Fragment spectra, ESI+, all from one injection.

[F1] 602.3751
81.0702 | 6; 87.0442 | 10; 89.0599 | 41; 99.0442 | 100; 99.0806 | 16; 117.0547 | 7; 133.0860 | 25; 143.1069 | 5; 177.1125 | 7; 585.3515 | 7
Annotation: Assigned ions: 177.1125 C8H17O4+, 133.0860 C6H13O3+, 99.0806 C6H11O+, 99.0442 C5H7O2+, 89.0599 C4H9O2+, 87.0442 C4H7O2+. C27H56NO13+; most likely C27H52O13 as [M+NH4]+. No structure assigned. (p = 0.99). RT 6.7 min.

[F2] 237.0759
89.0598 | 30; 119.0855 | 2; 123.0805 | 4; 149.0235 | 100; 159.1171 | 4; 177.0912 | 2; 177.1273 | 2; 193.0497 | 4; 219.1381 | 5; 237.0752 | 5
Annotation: Peaks explained: 149.0235 C8H5O3+, 123.0805 C8H11O+, 89.0598 C4H9O2+. Composition C12H13O5+; not identified further. (p = 1.00). RT 6.7 min.

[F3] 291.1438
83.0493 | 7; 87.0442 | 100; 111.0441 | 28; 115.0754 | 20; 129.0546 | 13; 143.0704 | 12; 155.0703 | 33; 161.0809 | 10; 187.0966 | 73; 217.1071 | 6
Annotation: Assigned ions: 187.0966 C9H15O4+, 155.0703 C8H11O3+, 111.0441 C6H7O2+, 87.0442 C4H7O2+. C13H23O7+; most likely C13H22O7 as [M+H]+. No structure assigned. (p = 0.98). RT 6.8 min.

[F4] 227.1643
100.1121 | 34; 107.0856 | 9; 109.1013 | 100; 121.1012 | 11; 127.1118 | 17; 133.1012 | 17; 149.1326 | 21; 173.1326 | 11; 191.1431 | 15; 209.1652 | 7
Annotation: Main product ions: 191.1431 C13H19O+, 149.1326 C11H17+, 133.1012 C10H13+, 127.1118 C8H15O+, 121.1012 C9H13+, 109.1013 C8H13+. C13H23O3+; most likely C13H22O3 as [M+H]+. No structure assigned. (p = 0.91). RT 6.8 min.

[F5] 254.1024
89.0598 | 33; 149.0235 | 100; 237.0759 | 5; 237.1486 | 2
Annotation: Fragments: 237.0759 C12H13O5+, 149.0235 C8H5O3+, 89.0598 C4H9O2+. Composition C12H16NO5+; not identified further. (p = 0.99). RT 6.8 min.

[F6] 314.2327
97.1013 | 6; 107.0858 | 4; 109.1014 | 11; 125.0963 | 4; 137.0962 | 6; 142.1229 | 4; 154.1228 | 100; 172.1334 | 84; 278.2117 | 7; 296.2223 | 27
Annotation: Assigned ions: 172.1334 C9H18NO2+, 154.1228 C9H16NO+. Composition C17H32NO4+; not identified further. (p = 0.99). RT 6.8 min.

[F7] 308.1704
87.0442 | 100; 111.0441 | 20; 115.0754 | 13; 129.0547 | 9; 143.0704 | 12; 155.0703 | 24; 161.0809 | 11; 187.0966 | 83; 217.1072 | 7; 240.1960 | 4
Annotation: Fragment formulas: 187.0966 C9H15O4+, 155.0703 C8H11O3+, 143.0704 C7H11O3+, 115.0754 C6H11O2+, 111.0441 C6H7O2+, 87.0442 C4H7O2+. C13H26NO7+; most likely C13H22O7 as [M+NH4]+. No structure assigned. (p = 0.99). RT 6.9 min.
Possible structures for C13H22O7 [M+NH4]+ (probability): COC(=O)CCCCC(=O)OCCOCCOC(C)=O (in silico): 11% | something else: 89%

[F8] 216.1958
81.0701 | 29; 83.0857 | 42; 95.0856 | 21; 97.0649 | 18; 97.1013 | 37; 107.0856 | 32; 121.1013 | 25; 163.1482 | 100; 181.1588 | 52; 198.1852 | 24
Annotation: Assigned ions: 181.1588 C12H21O+, 163.1482 C12H19+. Composition C12H26NO2+; not identified further. (p = 1.00). RT 6.9 min.

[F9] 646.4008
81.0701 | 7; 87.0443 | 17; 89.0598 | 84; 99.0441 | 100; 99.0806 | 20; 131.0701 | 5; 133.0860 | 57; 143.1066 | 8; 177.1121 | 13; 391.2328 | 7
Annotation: Assigned ions: 99.0441 C5H7O2+, 89.0598 C4H9O2+. C29H60NO14+; most likely C29H56O14 as [M+NH4]+. No structure assigned. Class: Carboxylic acids and derivatives. (p = 0.99). RT 6.9 min.
Possible structures for C29H56O14 [M+NH4]+ (probability): C#CCOCCOCCOCCOCCOCCOCCOCCOCCOCCOCCOCCOCCOCCO: 21% | something else: 79%

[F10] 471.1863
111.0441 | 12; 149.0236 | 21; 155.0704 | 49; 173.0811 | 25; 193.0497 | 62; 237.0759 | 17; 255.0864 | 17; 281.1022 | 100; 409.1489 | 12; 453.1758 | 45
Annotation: Main product ions: 453.1758 C22H29O10+, 281.1022 C14H17O6+, 193.0497 C10H9O4+, 173.0811 C8H13O4+, 155.0704 C8H11O3+, 149.0236 C8H5O3+. Ion formula probably C22H31O11+. (p = 0.55). RT 6.9 min.

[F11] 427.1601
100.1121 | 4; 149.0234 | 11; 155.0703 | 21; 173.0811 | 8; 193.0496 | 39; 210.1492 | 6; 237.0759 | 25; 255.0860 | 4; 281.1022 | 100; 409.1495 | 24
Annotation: Fragments: 281.1022 C14H17O6+, 193.0496 C10H9O4+. Composition C20H27O10+; not identified further. (p = 0.96). RT 6.9 min.

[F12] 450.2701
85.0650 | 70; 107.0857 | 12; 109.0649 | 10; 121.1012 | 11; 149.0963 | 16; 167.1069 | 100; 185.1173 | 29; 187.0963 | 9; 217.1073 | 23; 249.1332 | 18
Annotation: Assigned ions: 217.1073 C10H17O5+, 185.1173 C10H17O3+, 167.1069 C10H15O2+, 85.0650 C5H9O+. C21H40NO9+; most likely C21H36O9 as [M+NH4]+. No structure assigned. (p = 0.99). RT 6.9 min.

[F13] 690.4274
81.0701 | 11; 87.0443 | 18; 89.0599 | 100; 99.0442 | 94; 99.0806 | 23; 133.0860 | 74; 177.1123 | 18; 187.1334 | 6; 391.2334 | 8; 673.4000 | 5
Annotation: Fragments: 177.1123 C8H17O4+, 133.0860 C6H13O3+, 99.0806 C6H11O+, 99.0442 C5H7O2+, 89.0599 C4H9O2+, 87.0443 C4H7O2+. C31H64NO15+; most likely C31H60O15 as [M+NH4]+. No structure assigned. Class: Organooxygen compounds. (p = 0.99). RT 6.9 min.
Possible structures for C31H60O15 [M+NH4]+ (probability): C#CCOCCOCCOCCOCCOCCOCCOCCOCCOCCOCCOCCOCCOCCOCCO: 19% | C=CC(=O)OCCOCCOCCOCCOCCOCCOCCOCCOCCOCCOCCOCCOCCOCC: 6% | something else: 75%

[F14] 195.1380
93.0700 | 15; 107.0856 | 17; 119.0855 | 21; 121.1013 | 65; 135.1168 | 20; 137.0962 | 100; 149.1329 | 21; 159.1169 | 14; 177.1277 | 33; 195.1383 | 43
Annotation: Fragments: 177.1277 C12H17O+, 149.1329 C11H17+, 137.0962 C9H13O+, 135.1168 C10H15+, 121.1013 C9H13+, 119.0855 C9H11+. Composition C12H19O2+; not identified further. (p = 1.00). RT 7.0 min.

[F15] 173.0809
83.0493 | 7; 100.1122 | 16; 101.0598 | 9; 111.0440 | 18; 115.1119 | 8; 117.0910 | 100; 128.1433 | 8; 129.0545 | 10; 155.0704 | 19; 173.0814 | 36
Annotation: Fragment formulas: 155.0704 C8H11O3+, 117.0910 C6H13O2+, 111.0440 C6H7O2+. Composition C8H13O4+; not identified further. Possibly formed in the source. (p = 1.00). RT 7.0 min.

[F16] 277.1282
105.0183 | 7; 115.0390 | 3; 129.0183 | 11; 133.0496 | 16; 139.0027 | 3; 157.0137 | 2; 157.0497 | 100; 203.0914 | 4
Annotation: Assigned ions: 157.0497 C7H9O4+, 133.0496 C5H9O4+, 129.0183 C5H5O4+. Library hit: Triethyl citrate; C12H20O7; [M+H]+; CCOC(=O)CC(O)(CC(=O)OCC)C(=O)OCC. RT 7.0 min.

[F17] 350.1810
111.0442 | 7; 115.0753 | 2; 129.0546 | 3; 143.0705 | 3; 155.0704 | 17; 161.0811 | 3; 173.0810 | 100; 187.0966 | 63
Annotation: Fragment formulas: 187.0966 C9H15O4+, 173.0810 C8H13O4+. C15H28NO8+; most likely C15H24O8 as [M+NH4]+. No structure assigned. Class: Carboxylic acids and derivatives. (p = 0.99). RT 7.0 min.

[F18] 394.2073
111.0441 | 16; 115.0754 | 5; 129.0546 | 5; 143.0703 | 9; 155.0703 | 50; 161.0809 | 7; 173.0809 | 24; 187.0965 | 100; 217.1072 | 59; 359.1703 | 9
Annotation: Fragments: 359.1703 C17H27O8+, 217.1072 C10H17O5+, 187.0965 C9H15O4+, 173.0809 C8H13O4+, 155.0703 C8H11O3+, 111.0441 C6H7O2+. C17H32NO9+; most likely C17H28O9 as [M+NH4]+. No structure assigned. Class: Carboxylic acids and derivatives. (p = 1.00). RT 7.1 min.
Possible structures for C17H28O9 [M+NH4]+ (probability): COC(=O)CCCCC(=O)OCCOCCOC(=O)CCCCC(=O)O (in silico): 14% | something else: 86%

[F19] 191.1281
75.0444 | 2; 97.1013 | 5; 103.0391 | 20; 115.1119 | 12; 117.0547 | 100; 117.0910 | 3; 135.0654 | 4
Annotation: Fragments: 117.0547 C5H9O3+, 103.0391 C4H7O3+. C9H19O4+; most likely C9H18O4 as [M+H]+. No structure assigned. (p = 0.93). RT 7.1 min.

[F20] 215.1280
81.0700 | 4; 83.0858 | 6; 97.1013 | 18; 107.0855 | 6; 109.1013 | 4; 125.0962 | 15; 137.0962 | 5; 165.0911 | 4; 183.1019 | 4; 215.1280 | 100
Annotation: Assigned ions: 125.0962 C8H13O+, 97.1013 C7H13+. Composition C11H19O4+; not identified further. (p = 1.00). RT 7.1 min.

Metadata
Source given for the study: environmental samples
MS platform: Q Exactive
Sample: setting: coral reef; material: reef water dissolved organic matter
Data set: Moorea2021 Diel PearlJam Recharge
Keywords: Coral reefs, DOM
